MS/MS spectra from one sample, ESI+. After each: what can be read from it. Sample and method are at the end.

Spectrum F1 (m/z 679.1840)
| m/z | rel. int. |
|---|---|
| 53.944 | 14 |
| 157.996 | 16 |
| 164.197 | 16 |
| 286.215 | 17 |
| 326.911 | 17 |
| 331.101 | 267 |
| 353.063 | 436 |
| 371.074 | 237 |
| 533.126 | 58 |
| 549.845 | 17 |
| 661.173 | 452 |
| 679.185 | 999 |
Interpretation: C29H36NaO17+; most likely C29H36O17 as [M+Na]+. No structure assigned. RT 127 s.
Fragment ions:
m/z 679.185 C29H36NaO17+ precursor
m/z 661.173 C29H34NaO16+
m/z 533.126 C23H26NaO13+
m/z 371.074 C17H16NaO8+
m/z 353.063 C17H14NaO7+
m/z 331.101 C12H20NaO9+

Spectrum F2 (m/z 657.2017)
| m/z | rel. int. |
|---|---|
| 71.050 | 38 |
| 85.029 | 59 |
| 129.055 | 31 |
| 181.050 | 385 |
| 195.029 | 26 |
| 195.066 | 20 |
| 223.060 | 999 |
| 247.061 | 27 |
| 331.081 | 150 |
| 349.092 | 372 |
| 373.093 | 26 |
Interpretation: The ion is C29H37O17+. Class: Flavonoids. RT 122 s.
Fragment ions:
m/z 349.092 C17H17O8+
m/z 331.081 C17H15O7+
m/z 223.060 C11H11O5+
m/z 181.050 C9H9O4+
m/z 85.029 C4H5O2+

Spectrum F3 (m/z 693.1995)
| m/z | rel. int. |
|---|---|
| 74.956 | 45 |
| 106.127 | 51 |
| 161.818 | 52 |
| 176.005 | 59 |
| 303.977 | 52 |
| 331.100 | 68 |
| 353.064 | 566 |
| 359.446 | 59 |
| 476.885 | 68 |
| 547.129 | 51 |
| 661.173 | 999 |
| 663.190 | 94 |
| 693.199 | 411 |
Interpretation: No confident match or formula. RT 122 s.

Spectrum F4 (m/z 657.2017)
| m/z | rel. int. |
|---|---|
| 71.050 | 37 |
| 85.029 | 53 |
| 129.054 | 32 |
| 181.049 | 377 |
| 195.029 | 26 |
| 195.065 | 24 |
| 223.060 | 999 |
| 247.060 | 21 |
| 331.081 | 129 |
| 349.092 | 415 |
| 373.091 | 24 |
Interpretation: The ion is C29H37O17+. Class: Flavonoids. RT 124 s.
Fragment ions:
m/z 349.092 C17H17O8+
m/z 331.081 C17H15O7+
m/z 223.060 C11H11O5+
m/z 181.049 C9H9O4+
m/z 85.029 C4H5O2+

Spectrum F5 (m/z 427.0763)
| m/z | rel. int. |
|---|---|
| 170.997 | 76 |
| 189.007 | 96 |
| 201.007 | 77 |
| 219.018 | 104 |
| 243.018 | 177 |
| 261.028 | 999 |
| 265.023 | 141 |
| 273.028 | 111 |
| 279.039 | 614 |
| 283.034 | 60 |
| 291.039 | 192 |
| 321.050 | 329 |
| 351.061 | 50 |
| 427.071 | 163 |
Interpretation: Unknown. RT 119 s.

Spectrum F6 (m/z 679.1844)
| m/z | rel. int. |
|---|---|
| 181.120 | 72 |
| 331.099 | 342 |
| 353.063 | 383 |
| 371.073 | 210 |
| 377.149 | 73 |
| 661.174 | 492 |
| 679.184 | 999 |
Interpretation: C29H36NaO17+; most likely C29H36O17 as [M+Na]+. No structure assigned. RT 129 s.
Fragment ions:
m/z 679.184 C29H36NaO17+ precursor
m/z 661.174 C29H34NaO16+
m/z 371.073 C17H16NaO8+
m/z 353.063 C17H14NaO7+
m/z 331.099 C12H20NaO9+
m/z 181.120 C9H18NaO2+

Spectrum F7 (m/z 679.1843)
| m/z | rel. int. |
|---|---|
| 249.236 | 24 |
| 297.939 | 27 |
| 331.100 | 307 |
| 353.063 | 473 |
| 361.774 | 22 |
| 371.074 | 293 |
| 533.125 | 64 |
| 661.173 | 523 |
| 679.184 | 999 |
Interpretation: C29H36NaO17+; most likely C29H36O17 as [M+Na]+. No structure assigned. RT 119 s.
Fragment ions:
m/z 679.184 C29H36NaO17+ precursor
m/z 661.173 C29H34NaO16+
m/z 371.074 C17H16NaO8+
m/z 353.063 C17H14NaO7+
m/z 331.100 C12H20NaO9+

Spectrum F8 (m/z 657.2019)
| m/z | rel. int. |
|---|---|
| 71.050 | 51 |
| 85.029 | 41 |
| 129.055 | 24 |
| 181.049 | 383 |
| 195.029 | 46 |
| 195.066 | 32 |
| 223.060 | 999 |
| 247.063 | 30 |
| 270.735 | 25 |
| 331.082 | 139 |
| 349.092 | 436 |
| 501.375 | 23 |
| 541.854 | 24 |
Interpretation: The ion is C29H37O17+. Class: Flavonoids. RT 120 s.
Fragment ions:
m/z 349.092 C17H17O8+
m/z 331.082 C17H15O7+
m/z 223.060 C11H11O5+
m/z 195.029 C9H7O5+
m/z 181.049 C9H9O4+
m/z 85.029 C4H5O2+

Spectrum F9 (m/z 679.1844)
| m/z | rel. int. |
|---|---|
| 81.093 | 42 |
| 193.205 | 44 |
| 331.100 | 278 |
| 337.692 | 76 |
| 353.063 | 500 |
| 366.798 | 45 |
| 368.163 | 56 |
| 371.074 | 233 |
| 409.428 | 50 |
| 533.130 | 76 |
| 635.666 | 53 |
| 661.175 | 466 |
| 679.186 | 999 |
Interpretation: C29H36NaO17+; most likely C29H36O17 as [M+Na]+. No structure assigned. RT 185 s.
Fragment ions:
m/z 679.186 C29H36NaO17+ precursor
m/z 661.175 C29H34NaO16+
m/z 533.130 C25H25O13+
m/z 371.074 C17H16NaO8+
m/z 368.163 C22H24O5+•
m/z 353.063 C17H14NaO7+
m/z 331.100 C12H20NaO9+

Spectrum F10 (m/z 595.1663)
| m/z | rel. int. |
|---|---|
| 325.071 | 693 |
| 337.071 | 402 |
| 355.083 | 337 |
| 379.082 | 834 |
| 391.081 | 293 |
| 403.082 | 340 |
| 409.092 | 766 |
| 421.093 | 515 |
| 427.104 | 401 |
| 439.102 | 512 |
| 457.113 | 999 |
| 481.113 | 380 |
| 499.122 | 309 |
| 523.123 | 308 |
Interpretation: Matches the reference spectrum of Vicenin 2. Formula C27H30O15, ion [M+H]+, structure O=c1cc(-c2ccc(O)cc2)oc2c(C3OC(CO)C(O)C(O)C3O)c(O)c(C3OC(CO)C(O)C(O)C3O)c(O)c12. RT 187 s.
Fragment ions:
m/z 523.123 C27H23O11+
m/z 481.113 C25H21O10+
m/z 457.113 C23H21O10+
m/z 427.104 C22H19O9+
m/z 355.083 C19H15O7+
m/z 337.071 C19H13O6+
m/z 325.071 C18H13O6+

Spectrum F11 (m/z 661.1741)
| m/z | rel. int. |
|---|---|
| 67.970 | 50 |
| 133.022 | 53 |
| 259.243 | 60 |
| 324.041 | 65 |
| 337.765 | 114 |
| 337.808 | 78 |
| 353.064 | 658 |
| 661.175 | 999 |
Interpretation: The ion is C29H34NaO16+. RT 147 s.
Fragment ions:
m/z 661.175 C29H34NaO16+ precursor
m/z 353.064 C17H14NaO7+
Candidates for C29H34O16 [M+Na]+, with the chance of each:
tricin 7-O-neohesperidoside, COc1cc(-c2cc(=O)c3c(O)cc(OC4OC(CO)C(O)C(O)C4OC4OC(C)C(O)C(O)C4O)cc3o2)cc(OC)c1O, p=0.12
Tricin 7-rutinoside, COc1cc(-c2cc(=O)c3c(O)cc(OC4OC(COC5OC(C)C(O)C(O)C5O)C(O)C(O)C4O)cc3o2)cc(OC)c1O, p=0.05
COc1cc(-c2cc(=O)c3c(O)cc(OC4OC(CO)C(OC5OC(C)C(O)C(O)C5O)C(O)C4O)cc3o2)cc(OC)c1O, p=0.04
not listed, p=0.79

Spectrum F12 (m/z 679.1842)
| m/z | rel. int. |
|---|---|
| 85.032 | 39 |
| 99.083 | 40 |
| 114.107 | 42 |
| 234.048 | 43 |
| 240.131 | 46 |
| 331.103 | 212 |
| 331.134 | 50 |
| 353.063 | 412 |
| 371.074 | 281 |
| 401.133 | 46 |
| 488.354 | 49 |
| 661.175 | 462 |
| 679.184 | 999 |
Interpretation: C29H36NaO17+; most likely C29H36O17 as [M+Na]+. No structure assigned. RT 184 s.
Fragment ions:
m/z 679.184 C29H36NaO17+ precursor
m/z 661.175 C29H34NaO16+
m/z 371.074 C17H16NaO8+
m/z 353.063 C17H14NaO7+
m/z 331.134 C22H19O3+
m/z 331.103 C14H19O9+

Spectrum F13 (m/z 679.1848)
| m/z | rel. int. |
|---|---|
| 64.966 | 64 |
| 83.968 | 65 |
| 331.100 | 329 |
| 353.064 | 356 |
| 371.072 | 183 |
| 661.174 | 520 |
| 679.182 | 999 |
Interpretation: C29H36NaO17+; most likely C29H36O17 as [M+Na]+. No structure assigned. RT 144 s.
Fragment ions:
m/z 679.182 C29H36NaO17+ precursor
m/z 661.174 C29H34NaO16+
m/z 353.064 C17H14NaO7+
m/z 331.100 C12H20NaO9+

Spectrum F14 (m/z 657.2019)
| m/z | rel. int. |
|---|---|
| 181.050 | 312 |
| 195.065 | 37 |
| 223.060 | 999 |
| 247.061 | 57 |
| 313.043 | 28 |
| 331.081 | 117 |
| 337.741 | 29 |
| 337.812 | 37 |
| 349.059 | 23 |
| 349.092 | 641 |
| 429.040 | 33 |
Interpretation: C29H37O17+; most likely C29H36O17 as [M+H]+. No structure assigned. Class: Flavonoids. RT 128 s.
Fragment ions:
m/z 349.092 C17H17O8+
m/z 331.081 C17H15O7+
m/z 247.061 C13H11O5+
m/z 223.060 C11H11O5+
m/z 181.050 C9H9O4+

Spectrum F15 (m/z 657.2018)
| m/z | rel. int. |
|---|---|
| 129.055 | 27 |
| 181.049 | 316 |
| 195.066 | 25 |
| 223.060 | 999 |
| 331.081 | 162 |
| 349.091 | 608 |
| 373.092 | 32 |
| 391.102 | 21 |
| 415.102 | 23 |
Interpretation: C29H37O17+; most likely C29H36O17 as [M+H]+. No structure assigned. Class: Flavonoids. RT 125 s.
Fragment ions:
m/z 349.091 C17H17O8+
m/z 331.081 C17H15O7+
m/z 223.060 C11H11O5+
m/z 181.049 C9H9O4+

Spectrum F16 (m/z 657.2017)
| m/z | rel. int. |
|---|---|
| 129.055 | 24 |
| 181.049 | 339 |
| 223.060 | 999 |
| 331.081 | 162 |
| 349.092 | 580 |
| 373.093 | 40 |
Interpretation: C29H37O17+; most likely C29H36O17 as [M+H]+. No structure assigned. Class: Flavonoids. RT 126 s.
Fragment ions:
m/z 349.092 C17H17O8+
m/z 331.081 C17H15O7+
m/z 223.060 C11H11O5+
m/z 181.049 C9H9O4+

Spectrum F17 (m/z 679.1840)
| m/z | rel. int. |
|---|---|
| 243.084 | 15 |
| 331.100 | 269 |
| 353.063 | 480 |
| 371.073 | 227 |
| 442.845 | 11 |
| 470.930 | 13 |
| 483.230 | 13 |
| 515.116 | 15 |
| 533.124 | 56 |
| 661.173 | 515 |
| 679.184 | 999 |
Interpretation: C29H36NaO17+; most likely C29H36O17 as [M+Na]+. No structure assigned. RT 125 s.
Fragment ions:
m/z 679.184 C29H36NaO17+ precursor
m/z 661.173 C29H34NaO16+
m/z 371.073 C17H16NaO8+
m/z 353.063 C17H14NaO7+
m/z 331.100 C12H20NaO9+

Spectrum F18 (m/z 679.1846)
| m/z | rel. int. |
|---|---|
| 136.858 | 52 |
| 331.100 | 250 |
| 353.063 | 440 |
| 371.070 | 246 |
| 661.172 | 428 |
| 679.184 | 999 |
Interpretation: C29H36NaO17+; most likely C29H36O17 as [M+Na]+. No structure assigned. RT 182 s.
Fragment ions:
m/z 679.184 C29H36NaO17+ precursor
m/z 353.063 C17H14NaO7+
m/z 331.100 C12H20NaO9+

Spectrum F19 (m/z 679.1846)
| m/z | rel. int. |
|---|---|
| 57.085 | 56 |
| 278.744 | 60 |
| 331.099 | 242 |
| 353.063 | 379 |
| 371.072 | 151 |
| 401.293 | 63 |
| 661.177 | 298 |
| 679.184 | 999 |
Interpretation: C29H36NaO17+; most likely C29H36O17 as [M+Na]+. No structure assigned. RT 155 s.
Fragment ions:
m/z 679.184 C29H36NaO17+ precursor
m/z 661.177 C29H34NaO16+
m/z 353.063 C17H14NaO7+

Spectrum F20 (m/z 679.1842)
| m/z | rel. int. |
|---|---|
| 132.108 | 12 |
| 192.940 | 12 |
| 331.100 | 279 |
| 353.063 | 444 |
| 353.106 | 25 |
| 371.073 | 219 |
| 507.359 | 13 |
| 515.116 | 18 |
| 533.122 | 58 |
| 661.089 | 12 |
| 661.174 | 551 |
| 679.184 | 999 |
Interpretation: C29H36NaO17+; most likely C29H36O17 as [M+Na]+. No structure assigned. RT 120 s.
Fragment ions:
m/z 679.184 C29H36NaO17+ precursor
m/z 661.174 C29H34NaO16+
m/z 371.073 C17H16NaO8+
m/z 353.106 C11H22NaO11+
m/z 353.063 C17H14NaO7+
m/z 331.100 C12H20NaO9+

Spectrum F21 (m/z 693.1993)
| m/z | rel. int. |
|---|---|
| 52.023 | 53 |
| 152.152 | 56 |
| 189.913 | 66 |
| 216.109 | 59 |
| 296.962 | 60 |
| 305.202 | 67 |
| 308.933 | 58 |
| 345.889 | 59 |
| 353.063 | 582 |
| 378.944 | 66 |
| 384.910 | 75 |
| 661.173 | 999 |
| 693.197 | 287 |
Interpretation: Unassigned. RT 127 s.

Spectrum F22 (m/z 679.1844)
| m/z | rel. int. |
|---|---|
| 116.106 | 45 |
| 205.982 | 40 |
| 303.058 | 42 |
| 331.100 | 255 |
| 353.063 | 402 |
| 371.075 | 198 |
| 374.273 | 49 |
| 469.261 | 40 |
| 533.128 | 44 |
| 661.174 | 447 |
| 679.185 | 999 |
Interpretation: C29H36NaO17+; most likely C29H36O17 as [M+Na]+. No structure assigned. RT 183 s.
Fragment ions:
m/z 679.185 C29H36NaO17+ precursor
m/z 661.174 C29H34NaO16+
m/z 533.128 C23H26NaO13+
m/z 371.075 C17H16NaO8+
m/z 353.063 C17H14NaO7+
m/z 331.100 C12H20NaO9+

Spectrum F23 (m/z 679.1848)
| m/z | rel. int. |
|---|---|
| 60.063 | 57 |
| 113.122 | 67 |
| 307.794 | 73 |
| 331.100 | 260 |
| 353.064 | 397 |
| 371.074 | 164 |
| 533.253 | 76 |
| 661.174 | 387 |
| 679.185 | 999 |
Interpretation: C29H36NaO17+; most likely C29H36O17 as [M+Na]+. No structure assigned. RT 143 s.
Fragment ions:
m/z 679.185 C29H36NaO17+ precursor
m/z 661.174 C29H34NaO16+
m/z 371.074 C17H16NaO8+
m/z 353.064 C17H14NaO7+
m/z 331.100 C12H20NaO9+

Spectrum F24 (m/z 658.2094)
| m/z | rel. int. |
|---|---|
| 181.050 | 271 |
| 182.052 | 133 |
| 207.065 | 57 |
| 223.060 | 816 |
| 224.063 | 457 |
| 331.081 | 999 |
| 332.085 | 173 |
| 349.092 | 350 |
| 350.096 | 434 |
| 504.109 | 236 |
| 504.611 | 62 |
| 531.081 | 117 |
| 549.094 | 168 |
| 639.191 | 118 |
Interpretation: No annotation. RT 125 s.

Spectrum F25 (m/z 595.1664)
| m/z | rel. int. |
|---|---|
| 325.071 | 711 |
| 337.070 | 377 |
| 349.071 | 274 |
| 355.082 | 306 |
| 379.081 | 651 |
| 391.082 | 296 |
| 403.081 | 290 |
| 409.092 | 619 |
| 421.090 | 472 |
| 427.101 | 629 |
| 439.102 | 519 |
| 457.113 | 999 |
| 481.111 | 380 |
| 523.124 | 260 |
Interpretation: [M+H]+ of Vicenin 2 (C27H30O15); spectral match. O=c1cc(-c2ccc(O)cc2)oc2c(C3OC(CO)C(O)C(O)C3O)c(O)c(C3OC(CO)C(O)C(O)C3O)c(O)c12 Isomers are not excluded. RT 186 s.
Fragment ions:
m/z 523.124 C27H23O11+
m/z 457.113 C23H21O10+
m/z 355.082 C19H15O7+
m/z 337.070 C19H13O6+
m/z 325.071 C18H13O6+

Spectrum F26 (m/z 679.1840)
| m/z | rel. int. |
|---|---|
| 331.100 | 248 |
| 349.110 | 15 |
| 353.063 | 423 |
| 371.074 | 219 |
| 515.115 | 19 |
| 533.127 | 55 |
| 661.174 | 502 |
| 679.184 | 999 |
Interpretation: C29H36NaO17+; most likely C29H36O17 as [M+Na]+. No structure assigned. RT 122 s.
Fragment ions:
m/z 679.184 C29H36NaO17+ precursor
m/z 661.174 C29H34NaO16+
m/z 533.127 C23H26NaO13+
m/z 371.074 C17H16NaO8+
m/z 353.063 C17H14NaO7+
m/z 331.100 C12H20NaO9+

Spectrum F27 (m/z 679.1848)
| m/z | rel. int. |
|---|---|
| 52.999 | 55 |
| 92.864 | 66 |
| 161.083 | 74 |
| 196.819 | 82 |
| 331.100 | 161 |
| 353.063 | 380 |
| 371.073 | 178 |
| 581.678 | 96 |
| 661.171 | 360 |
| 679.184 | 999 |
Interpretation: Level 4: C32H37BrF2N2O7 | [M+H]+. RT 140 s.
Fragment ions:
m/z 679.184 C32H38BrF2N2O7+ precursor
m/z 661.171 C32H36BrF2N2O6+
m/z 353.063 C20H11F2O4+
m/z 331.100 C15H17F2O6+
m/z 161.083 C10H11NO+•

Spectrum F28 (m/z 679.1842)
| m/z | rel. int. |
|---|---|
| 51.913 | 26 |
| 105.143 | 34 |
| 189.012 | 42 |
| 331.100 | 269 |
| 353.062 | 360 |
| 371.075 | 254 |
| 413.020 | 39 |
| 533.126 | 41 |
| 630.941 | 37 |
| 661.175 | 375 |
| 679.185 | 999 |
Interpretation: C29H36NaO17+; most likely C29H36O17 as [M+Na]+. No structure assigned. RT 187 s.
Fragment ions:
m/z 679.185 C29H36NaO17+ precursor
m/z 661.175 C29H34NaO16+
m/z 533.126 C23H26NaO13+
m/z 413.020 C12H13O16+
m/z 371.075 C17H16NaO8+
m/z 353.062 C17H14NaO7+
m/z 331.100 C12H20NaO9+

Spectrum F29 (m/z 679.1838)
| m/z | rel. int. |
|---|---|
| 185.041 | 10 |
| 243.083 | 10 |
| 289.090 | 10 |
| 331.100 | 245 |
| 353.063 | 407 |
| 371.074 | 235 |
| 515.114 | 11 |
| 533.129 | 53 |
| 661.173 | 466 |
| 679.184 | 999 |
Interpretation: C29H36NaO17+; most likely C29H36O17 as [M+Na]+. No structure assigned. RT 123 s.
Fragment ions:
m/z 679.184 C29H36NaO17+ precursor
m/z 661.173 C29H34NaO16+
m/z 371.074 C17H16NaO8+
m/z 353.063 C17H14NaO7+
m/z 331.100 C12H20NaO9+

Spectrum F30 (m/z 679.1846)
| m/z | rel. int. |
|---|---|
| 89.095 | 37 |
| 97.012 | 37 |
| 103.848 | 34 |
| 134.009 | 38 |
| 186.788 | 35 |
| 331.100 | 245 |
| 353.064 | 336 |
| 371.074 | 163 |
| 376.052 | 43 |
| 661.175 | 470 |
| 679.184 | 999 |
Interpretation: C29H36NaO17+; most likely C29H36O17 as [M+Na]+. No structure assigned. RT 186 s.
Fragment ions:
m/z 679.184 C29H36NaO17+ precursor
m/z 661.175 C29H34NaO16+
m/z 371.074 C17H16NaO8+
m/z 353.064 C17H14NaO7+
m/z 331.100 C12H20NaO9+

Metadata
Sample origin: Goeppertia ornata
Instrument: Orbitrap Fusion
Material: leaf
Setting: botanical garden, adult live plants
Title: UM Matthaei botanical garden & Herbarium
Keywords: Plant peptides
